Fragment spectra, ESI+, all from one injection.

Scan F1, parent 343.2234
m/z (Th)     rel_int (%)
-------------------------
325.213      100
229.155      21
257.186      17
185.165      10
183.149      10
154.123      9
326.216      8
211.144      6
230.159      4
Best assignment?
Main product ions: 325.213 C17H29N2O4+, 257.186 C13H25N2O3+, 229.155 C11H21N2O3+. Tentative composition C17H31N2O5+. RT 2.7 min.

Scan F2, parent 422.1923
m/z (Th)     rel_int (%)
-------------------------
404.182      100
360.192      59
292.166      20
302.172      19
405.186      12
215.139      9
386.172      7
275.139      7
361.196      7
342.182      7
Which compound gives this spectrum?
Peaks explained: 404.182 C20H26N3O6+, 386.172 C20H24N3O5+, 360.192 C19H26N3O4+, 302.172 C13H24N3O5+, 292.166 C15H22N3O3+, 215.139 C10H19N2O3+. Ion C20H28N3O7+, likely [M+H]+ of C20H27N3O7; structure open. Likely class: Carboxylic acids and derivatives. RT 2.7 min.

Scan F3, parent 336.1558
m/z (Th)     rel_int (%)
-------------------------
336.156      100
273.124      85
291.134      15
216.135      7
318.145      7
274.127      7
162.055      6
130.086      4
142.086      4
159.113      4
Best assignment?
Assigned ions: 291.134 C15H19N2O4+, 273.124 C15H17N2O3+. Ion C16H22N3O5+, likely [M+H]+ of C16H21N3O5; structure open. Likely class: Carboxylic acids and derivatives. RT 2.7 min.
Candidates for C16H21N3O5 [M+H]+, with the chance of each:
- NC(CCCCNC(=O)C1COC(c2ccccc2O)=N1)C(=O)O (in silico) (0.23)
- other (0.77)

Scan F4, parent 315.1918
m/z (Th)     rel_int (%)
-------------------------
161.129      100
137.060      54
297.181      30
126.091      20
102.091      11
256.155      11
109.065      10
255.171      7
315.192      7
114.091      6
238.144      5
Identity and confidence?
Fragment formulas: 297.181 C15H25N2O4+, 161.129 C7H17N2O2+, 137.060 C8H9O2+, 126.091 C7H12NO+. Composition C15H27N2O5+; not identified further. RT 2.8 min.

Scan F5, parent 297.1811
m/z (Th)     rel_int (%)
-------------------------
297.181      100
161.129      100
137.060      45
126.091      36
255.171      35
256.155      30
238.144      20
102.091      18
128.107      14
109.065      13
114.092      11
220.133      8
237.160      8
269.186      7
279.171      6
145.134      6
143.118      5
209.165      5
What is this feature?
Fragment formulas: 255.171 C13H23N2O3+, 161.129 C7H17N2O2+, 137.060 C8H9O2+, 126.091 C7H12NO+. Composition C15H25N2O4+; not identified further. Co-elutes with F4, which gives this ion as a fragment: possibly formed in the source. RT 2.8 min.

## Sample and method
Organism: Streptomyces sp.
Mass spectrometer: Q Exactive
Medium: ISP-2 agar
Method: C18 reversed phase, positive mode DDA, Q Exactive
Time: 14 days
Material: culture extract
Extract: methanol
Title: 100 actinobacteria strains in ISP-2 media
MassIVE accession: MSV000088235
